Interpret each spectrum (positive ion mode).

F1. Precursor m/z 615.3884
81.0704 23 C6H9+
95.0860 51 C7H11+
107.0857 30 C8H11+
109.1014 40 C8H13+
119.0854 25 C9H11+
121.1014 28 C9H13+
133.1013 27 C10H13+
135.1170 35 C10H15+
147.1168 37 C11H15+
149.1324 37 C11H17+
159.1163 26 C12H15+
161.1325 38 C12H17+
163.1480 22 C12H19+
173.1328 28 C13H17+
175.1480 42 C13H19+
177.1636 28 C13H21+
187.1477 41 C14H19+
189.1639 89 C14H21+
191.1799 23 C14H23+
199.1484 19 C15H19+
201.1636 51 C15H21+
203.1793 28 C15H23+
205.1593 23 C14H21O+
213.1638 26 C16H21+
215.1797 49 C16H23+
217.1949 26 C16H25+
219.1742 25 C15H23O+
229.1946 21 C17H25+
233.1903 19 C16H25O+
245.1904 47 C17H25O+
365.1956 20
403.3380 21
421.3471 100 C30H45O+ (C6H10O7 lost)
439.3573 37 C30H47O2+ (C6H8O6 lost)
579.3680 23
597.3813 40 C36H53O7+ (H2O lost)
ID: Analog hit: a known compound | CC(=O)OCC1(C)C(OC(C)=O)CCC2(C)CC3CCC4=C(CC(=O)C5C4(C)CCC(OC(C)=O)C5(C)C)CC3(C)CC21 | [M+H]+ | delta +15.9949 | +O. So [M+H]+ of C36H54O8. Likely change: an extra oxygen (hydroxylated or oxidized form). The link is tentative. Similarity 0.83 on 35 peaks. Eluted at 346 s.

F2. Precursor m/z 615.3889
95.0859 33 C7H11+
107.0859 20 C8H11+
109.1015 30 C8H13+
119.0855 15 C9H11+
121.1013 26 C9H13+
123.1170 15 C9H15+
133.1012 22 C10H13+
135.1169 20 C10H15+
141.0183 26 C6H5O4+
147.1168 20 C11H15+
149.1325 20 C11H17+
159.1169 20 C12H15+
161.1324 26 C12H17+
163.1482 27 C12H19+
173.1324 23 C13H17+
175.1480 30 C13H19+
177.1637 34 C13H21+
187.1481 26 C14H19+
189.1636 40 C14H21+
191.1793 21 C14H23+
201.1636 31 C15H21+
203.1796 31 C15H23+
205.1587 12 C14H21O+
213.1635 15 C16H21+
215.1794 40 C16H23+
217.1950 45 C16H25+
219.1747 17 C15H23O+
227.1789 22 C17H23+
229.1950 36 C17H25+
255.2106 13 C19H27+
269.2260 19
403.3354 27
421.3463 100 C30H45O+ (C6H10O7 lost)
439.3567 36 C30H47O2+ (C6H8O6 lost)
597.3792 23 C36H53O7+ (H2O lost)
615.3961 34 C36H55O8+ (precursor)
ID: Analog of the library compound (CC(=O)OCC1(C)C(OC(C)=O)CCC2(C)CC3CCC4=C(CC(=O)C5C4(C)CCC(OC(C)=O)C5(C)C)CC3(C)CC21); mass difference +15.9949, +O. Formula C36H54O8, [M+H]+. Suggests an extra oxygen (hydroxylated or oxidized form). Treat the relationship as a lead only. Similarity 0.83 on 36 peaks. Eluted at 347 s.

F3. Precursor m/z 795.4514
71.0498 11 C4H7O+
83.0497 17 C5H7O+
85.0289 40 C4H5O2+
95.0860 8 C7H11+
97.0650 7 C6H9O+
109.1017 6 C8H13+
111.0443 28 C6H7O2+
129.0547 26 C6H9O3+
135.1167 9 C10H15+
141.0182 41 C6H5O4+
147.0651 11 C6H11O4+
149.1328 8 C11H17+
159.0289 14 C6H7O5+
171.1166 6 C13H15+
175.1478 7 C13H19+
177.1634 8 C13H21+
189.1635 10 C14H21+
195.1743 7 C13H23O+
201.1638 6 C15H21+
203.1790 8 C15H23+
205.1584 7 C14H21O+
207.1743 11 C14H23O+
219.1743 7 C15H23O+
231.1746 6 C16H23O+
247.1690 16 C16H23O2+
261.1847 22 C17H25O2+
289.2168 7 C19H29O2+
305.0867 15 C12H17O9+
379.2967 9
397.3082 11
419.3303 14 C30H43O+
425.3425 11 C29H45O2+
437.3414 85 C30H45O2+
455.3520 100 C30H47O3+
473.3635 17 C30H49O4+
613.3698 6
ID: C42H67O14+; most likely C42H66O14 as [M+H]+. No structure assigned. Class: Prenol lipids. Estimated probability 0.94. Eluted at 344 s.

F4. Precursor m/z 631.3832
95.0859 23 C7H11+
97.0653 18 C6H9O+
109.1014 26 C8H13+
121.1012 15 C9H13+
133.1016 13 C10H13+
135.1168 21 C10H15+
147.1164 15 C11H15+
149.1324 17 C11H17+
159.0287 37 C6H7O5+
159.1169 16 C12H15+
161.1326 15 C12H17+
171.1167 13 C13H15+
173.1328 19 C13H17+
175.1481 23 C13H19+
177.1636 17 C13H21+
187.1483 17 C14H19+
189.1637 31 C14H21+
199.1486 14 C15H19+
201.1641 19 C15H21+
203.1796 21 C15H23+
207.1745 10 C14H23O+
213.1635 11 C16H21+
215.1791 11 C16H23+
217.1587 11 C15H21O+
229.1587 10 C16H21O+
231.1748 15 C16H23O+
235.1672 10
243.1740 12 C17H23O+
247.1691 19 C16H23O2+
261.1845 31 C17H25O2+
379.2993 10 C27H39O+
419.3309 21 C30H43O+
437.3412 100 C30H45O2+ (C6H10O7 lost)
455.3517 35 C30H47O3+ (C6H8O6 lost)
595.3616 17 C36H51O7+ (2 H2O lost)
613.3736 19 C36H53O8+ (H2O lost)
ID: Composition C36H55O9+; not identified further. Estimated probability 1.00. Eluted at 343 s.

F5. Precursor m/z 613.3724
81.0704 17 C6H9+
95.0859 48 C7H11+
97.0652 16 C6H9O+
107.0858 23 C8H11+
109.1014 38 C8H13+
119.0857 19 C9H11+
121.1013 29 C9H13+
133.1012 31 C10H13+
135.1168 55 C10H15+
145.1010 17 C11H13+
147.1167 31 C11H15+
149.1324 34 C11H17+
159.1167 28 C12H15+
161.1322 25 C12H17+
163.1485 17 C12H19+
171.1167 17 C13H15+
173.1324 29 C13H17+
175.1481 41 C13H19+
177.1639 22 C13H21+
187.1481 25 C14H19+
189.1638 63 C14H21+
199.1483 18 C15H19+
201.1640 29 C15H21+
203.1793 28 C15H23+
213.1637 17 C16H21+
215.1793 18 C16H23+
231.1739 19 C16H23O+
243.1741 25 C17H23O+
247.1696 19
261.1847 59 C17H25O2+
301.2164 16
419.3308 35 C30H43O+ (C6H10O7 lost)
437.3412 100 C30H45O2+ (C6H8O6 lost)
577.3519 22
595.3624 51 C36H51O7+ (H2O lost)
613.3737 38 C36H53O8+ (precursor)
ID: Level 3: related to the [M+H]+ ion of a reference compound, CC(=O)OCC1(C)C(OC(C)=O)CCC2(C)CC3CCC4C(=CC(=O)C5C(C)(C)C(OC(C)=O)CCC45C)CC3(C)CC21, with +O -H2 (+13.9793 Da). That gives C36H52O8 ([M+H]+). Suggests CH2 oxidized to a carbonyl. The scaffold is a hypothesis. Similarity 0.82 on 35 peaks. Possibly an in-source product of F4. Eluted at 342 s.

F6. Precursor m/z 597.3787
95.0860 30 C7H11+
107.0859 20 C8H11+
109.1014 33 C8H13+
119.0856 11 C9H11+
121.1013 23 C9H13+
123.1169 17 C9H15+
133.1011 18 C10H13+
135.1167 25 C10H15+
147.1165 15 C11H15+
149.1325 22 C11H17+
159.1165 15 C12H15+
161.1324 23 C12H17+
163.1478 19 C12H19+
173.1320 19 C13H17+
175.1476 24 C13H19+
177.1634 31 C13H21+
187.1478 27 C14H19+
189.1638 37 C14H21+
191.1800 17 C14H23+
201.1634 24 C15H21+
203.1795 24 C15H23+
213.1631 17 C16H21+
215.1789 35 C16H23+
217.1944 23 C16H25+
219.1741 11 C15H23O+
227.1799 18 C17H23+
229.1948 24 C17H25+
243.2105 15
267.2106 12
271.2062 12
273.2209 12
403.3354 39 C30H43+ (C6H10O7 lost)
421.3470 57 C30H45O+ (C6H8O6 lost)
449.3406 14
579.3662 43 C36H51O6+ (H2O lost)
597.3796 100 C36H53O7+ (precursor)
ID: Level 3: related to the [M+H]+ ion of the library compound, CC(=O)OCC1(C)C(OC(C)=O)CCC2(C)CC3CCC4C(=CC(=O)C5C(C)(C)C(OC(C)=O)CCC45C)CC3(C)CC21, with -H2 (-2.0157 Da). Ion C36H53O7+, neutral C36H52O7. Reads as two fewer hydrogens (one more ring or double bond). The formula is firmer than the structure. Co-elutes with F1, which gives this ion as a fragment: possibly formed in the source. Eluted at 348 s.

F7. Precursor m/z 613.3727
81.0704 17 C6H9+
95.0860 62 C7H11+
97.0651 19 C6H9O+
107.0858 26 C8H11+
109.1015 52 C8H13+
119.0859 20 C9H11+
121.1014 36 C9H13+
123.1170 19 C9H15+
133.1013 34 C10H13+
135.1167 55 C10H15+
145.1010 20 C11H13+
147.1168 33 C11H15+
149.1326 37 C11H17+
159.1169 31 C12H15+
161.1326 26 C12H17+
171.1167 19 C13H15+
173.1323 31 C13H17+
175.1481 45 C13H19+
177.1634 25 C13H21+
187.1484 27 C14H19+
189.1639 77 C14H21+
199.1478 23 C15H19+
201.1642 30 C15H21+
203.1795 32 C15H23+
213.1638 18 C16H21+
215.1792 19 C16H23+
217.1585 17 C15H21O+
231.1742 24 C16H23O+
243.1744 25 C17H23O+
261.1845 54 C17H25O2+
301.2165 19
419.3310 47 C30H43O+ (C6H10O7 lost)
437.3413 100 C30H45O2+ (C6H8O6 lost)
577.3514 24
595.3638 49 C36H51O7+ (H2O lost)
613.3712 46 C36H53O8+ (precursor)
ID: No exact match. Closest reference: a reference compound, CC(=O)OCC1(C)C(OC(C)=O)CCC2(C)CC3CCC4C(=CC(=O)C5C(C)(C)C(OC(C)=O)CCC45C)CC3(C)CC21 ([M+H]+ 599.3942), shifted by +13.9793 (+O -H2). Formula C36H52O8, [M+H]+. Most simply CH2 oxidized to a carbonyl, position undetermined. The formula is firmer than the structure. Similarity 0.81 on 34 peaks. Possibly an in-source product of F4. Eluted at 344 s.

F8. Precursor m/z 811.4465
85.0290 14 C4H5O2+
95.0860 9 C7H11+
97.0651 8 C6H9O+
109.1014 9 C8H13+
127.0391 7 C6H7O3+
135.1166 9 C10H15+
141.0182 47 C6H5O4+
145.0493 12 C6H9O4+
147.1166 6 C11H15+
149.1325 10 C11H17+
159.0289 9 C6H7O5+
159.1172 6 C12H15+
163.0602 10 C6H11O5+
173.1323 7 C13H17+
175.1480 11 C13H19+
177.1634 9 C13H21+
187.1485 6 C14H19+
189.1633 9 C14H21+
193.1588 6 C13H21O+
201.1636 9 C15H21+
203.1790 12 C15H23+
205.1581 8 C14H21O+
207.1740 9 C14H23O+
231.1740 9 C16H23O+
235.1691 6 C15H23O2+
247.1687 20 C16H23O2+
261.1851 21 C17H25O2+
289.2164 8 C19H29O2+
379.2987 12 C27H39O+
397.3091 11 C27H41O2+
419.3306 17 C30H43O+
425.3413 13 C29H45O2+
437.3411 98 C30H45O2+
455.3516 100 C30H47O3+
473.3625 7 C30H49O4+
613.3746 7 C36H53O8+ (C6H14O7 lost)
ID: C42H67O15+; most likely C42H66O15 as [M+H]+. No structure assigned. Estimated probability 0.81. Eluted at 344 s.
Chance of each structure for C42H66O15 [M+H]+: Azukisaponin III, CC1(C(=O)O)CCC2(C)CCC3(C)C(=CCC4C5(C)CCC(OC6OC(C(=O)O)C(O)C(O)C6OC6OC(CO)C(O)C(O)C6O)C(C)(CO)C5CCC43C)C2C1, p=0.12; something else, p=0.88

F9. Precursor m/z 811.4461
85.0291 7 C4H5O2+
91.0393 9 C3H7O3+
95.0859 6 C7H11+
97.0287 7 C5H5O2+
109.1013 6 C8H13+
127.0393 9 C6H7O3+
135.1166 5 C10H15+
141.0181 39 C6H5O4+
145.0496 9 C6H9O4+
149.1322 10 C11H17+
159.0286 7 C6H7O5+
161.1328 7 C12H17+
163.0601 21 C6H11O5+
175.1483 8 C13H19+
177.1641 6 C13H21+
187.1485 6 C14H19+
189.1636 10 C14H21+
193.1594 5 C13H21O+
201.1638 6 C15H21+
203.1797 9 C15H23+
205.1586 6 C14H21O+
207.1743 6 C14H23O+
215.1800 6 C16H23+
231.1737 6 C16H23O+
235.1690 13 C15H23O2+
247.1688 15 C16H23O2+
261.1842 18 C17H25O2+
379.2997 6 C27H39O+
397.3107 10 C27H41O2+
419.3327 20 C30H43O+
425.3410 12 C29H45O2+
437.3409 98 C30H45O2+
455.3516 100 C30H47O3+
473.3612 6 C30H49O4+
613.3685 5
747.6143 7
ID: C42H67O15+; most likely C42H66O15 as [M+H]+. No structure assigned. Estimated probability 0.81. Eluted at 346 s.
Chance of each structure for C42H66O15 [M+H]+: Azukisaponin III, CC1(C(=O)O)CCC2(C)CCC3(C)C(=CCC4C5(C)CCC(OC6OC(C(=O)O)C(O)C(O)C6OC6OC(CO)C(O)C(O)C6O)C(C)(CO)C5CCC43C)C2C1, p=0.12; something else, p=0.88

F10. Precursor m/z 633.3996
95.0859 32 C7H11+
107.0860 15 C8H11+
109.1014 20 C8H13+
121.1014 20 C9H13+
135.1170 18 C10H15+
141.0180 38 C6H5O4+
147.1169 18 C11H15+
149.1326 21 C11H17+
159.1165 15 C12H15+
161.1324 23 C12H17+
163.1483 18 C12H19+
173.1327 16 C13H17+
175.1478 20 C13H19+
177.1637 23 C13H21+
187.1479 32 C14H19+
189.1636 40 C14H21+
191.1798 22 C14H23+
199.1479 13 C15H19+
201.1637 28 C15H21+
203.1791 31 C15H23+
205.1576 19
213.1634 12 C16H21+
215.1789 28 C16H23+
217.1945 23 C16H25+
219.1742 26 C15H23O+
229.1946 16 C17H25+
233.1893 17 C16H25O+
243.2102 14 C18H27+
245.1897 12 C17H25O+
259.2051 13 C18H27O+
381.3140 13 C27H41O+
403.3346 15 C30H43+
421.3458 100 C30H45O+
439.3569 87 C30H47O2+ (C6H10O7 lost)
597.3777 13 C36H53O7+ (2 H2O lost)
615.3890 16 C36H55O8+ (H2O lost)
ID: Composition C36H57O9+; not identified further. Estimated probability 0.94. Eluted at 348 s.

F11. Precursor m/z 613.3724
81.0704 16 C6H9+
95.0859 51 C7H11+
97.0652 17 C6H9O+
107.0859 34 C8H11+
109.1016 43 C8H13+
119.0859 23 C9H11+
121.1014 33 C9H13+
133.1011 34 C10H13+
135.1168 56 C10H15+
145.1008 19 C11H13+
147.1168 28 C11H15+
149.1325 28 C11H17+
157.1013 18 C12H13+
159.1170 33 C12H15+
161.1322 28 C12H17+
171.1163 26 C13H15+
173.1325 26 C13H17+
175.1479 45 C13H19+
177.1634 19 C13H21+
185.1331 17
187.1480 32 C14H19+
189.1636 68 C14H21+
199.1484 22 C15H19+
201.1638 33 C15H21+
203.1795 28 C15H23+
213.1638 17 C16H21+
215.1792 16 C16H23+
231.1741 22 C16H23O+
243.1744 29 C17H23O+
261.1848 54 C17H25O2+
419.3308 46 C30H43O+ (C6H10O7 lost)
437.3415 100 C30H45O2+ (C6H8O6 lost)
455.3508 17
577.3531 20
595.3629 66 C36H51O7+ (H2O lost)
613.3771 60 C36H53O8+ (precursor)
ID: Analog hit: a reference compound | CC(=O)OCC1(C)C(OC(C)=O)CCC2(C)CC3CCC4C(=CC(=O)C5C(C)(C)C(OC(C)=O)CCC45C)CC3(C)CC21 | [M+H]+ | delta +13.9793 | +O -H2. Likely C36H52O8, observed as [M+H]+. Most simply CH2 oxidized to a carbonyl, position undetermined. The link is tentative. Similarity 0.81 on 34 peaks. Eluted at 345 s.

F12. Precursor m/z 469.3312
81.0704 14 C6H9+
95.0858 47 C7H11+
107.0859 17 C8H11+
109.1013 22 C8H13+
111.0806 19 C7H11O+
121.1011 19 C9H13+
123.1174 14 C9H15+
133.1008 14 C10H13+
135.1166 32 C10H15+
145.1007 14 C11H13+
147.1166 16 C11H15+
149.0963 38 C10H13O+
149.1327 31 C11H17+
159.1169 20 C12H15+
161.1323 26 C12H17+
163.1482 14 C12H19+
175.1482 18 C13H19+
177.1639 18 C13H21+
187.1483 20 C14H19+
189.1637 21 C14H21+
199.1483 16 C15H19+
201.1629 30
205.1584 38 C14H21O+
217.1584 26 C15H21O+
219.1745 14 C15H23O+
231.1368 13
233.1539 20 C15H21O2+
245.1542 17 C16H21O2+
257.1528 14 C17H21O2+
275.1642 24 C17H23O3+ (C13H22O lost)
367.2618 14 C25H35O2+ (C5H10O2 lost)
405.3151 24 C29H41O+ (CH2O2 + H2O lost)
423.3250 64 C29H43O2+ (CH2O2 lost)
433.3080 15
451.3204 78 C30H43O3+ (H2O lost)
469.3327 100 C30H45O4+ (precursor)
ID: Composition C30H45O4+; not identified further. May be an in-source fragment. Estimated probability 1.00. Eluted at 341 s.

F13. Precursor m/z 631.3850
95.0859 25 C7H11+
97.0652 18
107.0858 14 C8H11+
109.1014 26 C8H13+
121.1012 16 C9H13+
133.1013 18 C10H13+
135.1168 20 C10H15+
147.1167 19 C11H15+
149.1325 22 C11H17+
159.0287 35
159.1169 16 C12H15+
161.1323 18 C12H17+
171.1167 15 C13H15+
173.1326 19 C13H17+
175.1480 25 C13H19+
177.1637 17 C13H21+
187.1478 15 C14H19+
189.1635 34 C14H21+
199.1480 16 C15H19+
201.1636 25 C15H21+
203.1791 21 C15H23+
207.1739 10
213.1635 11 C16H21+
215.1789 12 C16H23+
217.1588 13
231.1745 13
235.1699 11 C15H23O2+
243.1738 12
247.1692 20 C16H23O2+
261.1847 29 C17H25O2+
379.2987 10
419.3302 27
437.3409 100 C30H45O2+ (C6H10O7 lost)
455.3524 30 C30H47O3+ (C6H8O6 lost)
595.3620 17
613.3722 16 C36H53O8+ (H2O lost)
ID: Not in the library, but it fragments like a known compound (CC(=O)OCC1(C)C(OC(C)=O)CCC2(C)CC3CCC4=C(CC(=O)C5C4(C)CCC(OC(C)=O)C5(C)C)CC3(C)CC21) offset by +31.9898 = +O2. That gives C36H54O9 ([M+H]+). The link is tentative. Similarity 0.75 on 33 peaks. Eluted at 342 s.

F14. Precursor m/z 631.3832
95.0860 29 C7H11+
97.0651 19
107.0858 14 C8H11+
109.1013 25 C8H13+
119.0859 17 C9H11+
121.1014 19 C9H13+
133.1015 15 C10H13+
135.1169 25 C10H15+
141.0183 13 C6H5O4+
147.1167 20 C11H15+
149.1327 31 C11H17+
157.1009 13 C12H13+
159.0291 30
159.1170 19 C12H15+
161.1324 15 C12H17+
163.1484 14 C12H19+
171.1166 15 C13H15+
173.1324 16 C13H17+
175.1482 29 C13H19+
177.1636 17 C13H21+
187.1482 15 C14H19+
189.1633 36 C14H21+
199.1483 15 C15H19+
201.1633 29 C15H21+
203.1799 26 C15H23+
205.1591 12
215.1794 16 C16H23+
231.1744 19
235.1689 14 C15H23O2+
261.1847 31 C17H25O2+
379.2985 16
419.3294 37
437.3418 100 C30H45O2+ (C6H10O7 lost)
455.3510 39 C30H47O3+ (C6H8O6 lost)
595.3629 18
613.3737 21 C36H53O8+ (H2O lost)
ID: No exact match. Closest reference: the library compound, CC(=O)OCC1(C)C(OC(C)=O)CCC2(C)CC3CCC4C(=CC(=O)C5C(C)(C)C(OC(C)=O)CCC45C)CC3(C)CC21 ([M+H]+ 599.3942), shifted by +31.9898 (+O2). Formula C36H54O9, [M+H]+. The scaffold is a hypothesis. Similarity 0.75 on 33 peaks. Eluted at 345 s.

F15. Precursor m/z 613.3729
81.0704 20 C6H9+
95.0859 57 C7H11+
97.0652 20 C6H9O+
107.0858 28 C8H11+
109.1015 49 C8H13+
119.0856 26 C9H11+
121.1013 34 C9H13+
133.1012 36 C10H13+
135.1168 61 C10H15+
137.1324 19 C10H17+
147.1167 36 C11H15+
149.1324 44 C11H17+
159.1167 34 C12H15+
161.1322 33 C12H17+
171.1167 27 C13H15+
173.1324 38 C13H17+
175.1481 50 C13H19+
177.1636 26 C13H21+
185.1324 20
187.1480 30 C14H19+
189.1637 77 C14H21+
199.1478 22 C15H19+
201.1636 38 C15H21+
203.1793 31 C15H23+
213.1636 21 C16H21+
215.1792 24 C16H23+
231.1739 22 C16H23O+
243.1741 33 C17H23O+
261.1847 64 C17H25O2+
289.2160 21
301.2159 20
419.3304 42 C30H43O+ (C6H10O7 lost)
437.3409 100 C30H45O2+ (C6H8O6 lost)
577.3525 20
595.3629 59 C36H51O7+ (H2O lost)
613.3739 40 C36H53O8+ (precursor)
ID: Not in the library, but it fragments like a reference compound (CC(=O)OCC1(C)C(OC(C)=O)CCC2(C)CC3CCC4C(=CC(=O)C5C(C)(C)C(OC(C)=O)CCC45C)CC3(C)CC21) offset by +13.9793 = +O -H2. Formula C36H52O8, [M+H]+. Reads as CH2 oxidized to a carbonyl. The scaffold is a hypothesis. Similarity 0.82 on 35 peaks. Possibly an in-source product of F13. Eluted at 341 s.

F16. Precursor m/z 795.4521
71.0498 12 C4H7O+
83.0496 26 C5H7O+
85.0289 52 C4H5O2+
95.0859 10 C7H11+
97.0652 9 C6H9O+
109.1016 10 C8H13+
111.0443 45 C6H7O2+
129.0547 29 C6H9O3+
135.1168 10 C10H15+
141.0182 53 C6H5O4+
147.0650 12 C6H11O4+
149.1325 10 C11H17+
159.0288 19 C6H7O5+
175.1482 12 C13H19+
177.1637 8 C13H21+
189.1634 12 C14H21+
201.1636 9 C15H21+
203.1793 11 C15H23+
205.1587 7 C14H21O+
207.1742 10 C14H23O+
215.1793 7 C16H23+
219.1740 8 C15H23O+
231.1746 7 C16H23O+
247.1690 20 C16H23O2+
261.1846 22 C17H25O2+
269.0650 7 C12H13O7+
287.0763 9 C12H15O8+
289.2159 8 C19H29O2+
305.0862 20 C12H17O9+
379.2994 11 C27H39O+
397.3105 15 C27H41O2+
419.3303 18 C30H43O+
425.3407 14 C29H45O2+
437.3411 92 C30H45O2+
455.3516 100 C30H47O3+
473.3623 21 C30H49O4+
ID: C42H67O14+; most likely C42H66O14 as [M+H]+. No structure assigned. Estimated probability 0.95. Eluted at 342 s.

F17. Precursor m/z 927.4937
83.0497 10 C5H7O+
85.0289 29 C4H5O2+
95.0859 4 C7H11+
97.0288 17 C5H5O2+
97.0651 6 C6H9O+
111.0443 28 C6H7O2+
115.0393 9 C5H7O3+
129.0547 18 C6H9O3+
135.1167 5 C10H15+
141.0181 25 C6H5O4+
147.0654 11 C6H11O4+
149.1325 6 C11H17+
159.0284 11 C6H7O5+
161.1324 4 C12H17+
175.1482 4 C13H19+
177.1640 6 C13H21+
189.1637 6 C14H21+
193.1587 4 C13H21O+
201.1635 5 C15H21+
203.1797 6 C15H23+
207.1743 8 C14H23O+
215.1795 4 C16H23+
225.0757 10 C11H13O5+
247.1689 14 C16H23O2+
261.1848 15 C17H25O2+
279.1075 8 C11H19O8+
287.0764 5 C12H15O8+
305.0864 13 C12H17O9+
379.2984 7 C27H39O+
397.3094 9 C27H41O2+
419.3300 15 C30H43O+
425.3413 14 C29H45O2+
437.3412 79 C30H45O2+
455.3514 100 C30H47O3+
473.3621 20 C30H49O4+
613.3728 6 C36H53O8+
ID: C47H75O18+; most likely C47H74O18 as [M+H]+. No structure assigned. Estimated probability 0.95. Eluted at 343 s.

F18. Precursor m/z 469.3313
95.0859 58 C7H11+
107.0858 17 C8H11+
109.1015 36 C8H13+
111.0807 27 C7H11O+
119.0857 15 C9H11+
121.1013 19 C9H13+
123.1171 15 C9H15+
135.1168 43 C10H15+
147.1163 21 C11H15+
149.0963 33 C10H13O+
149.1324 37 C11H17+
159.1168 33 C12H15+
161.1322 26 C12H17+
173.1327 16 C13H17+
175.1486 23 C13H19+
177.1640 21 C13H21+
185.1323 20 C14H17+
187.1479 22 C14H19+
189.1639 18 C14H21+
199.1478 18 C15H19+
201.1633 24 C15H21+
203.1427 15 C14H19O+
205.1590 31 C14H21O+
207.1741 17 C14H23O+
217.1584 25 C15H21O+
233.1521 19
245.1536 15 C16H21O2+
257.1528 16 C17H21O2+
275.1635 31 C17H23O3+ (C13H22O lost)
339.2686 16 C24H35O+ (C6H10O3 lost)
367.2629 14 C25H35O2+ (C5H10O2 lost)
405.3167 24 C29H41O+ (CH2O2 + H2O lost)
423.3254 59 C29H43O2+ (CH2O2 lost)
433.3097 14 C30H41O2+ (2 H2O lost)
451.3206 83 C30H43O3+ (H2O lost)
469.3310 100 C30H45O4+ (precursor)
ID: Composition C30H45O4+; not identified further. May be an in-source fragment. Estimated probability 1.00. Eluted at 340 s.

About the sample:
Sample origin: Trifolium repens
Instrument: Orbitrap Fusion
Study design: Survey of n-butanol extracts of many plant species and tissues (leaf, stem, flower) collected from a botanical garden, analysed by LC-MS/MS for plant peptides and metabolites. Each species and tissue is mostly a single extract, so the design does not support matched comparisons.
Setting: botanical garden, adult live plants
Title: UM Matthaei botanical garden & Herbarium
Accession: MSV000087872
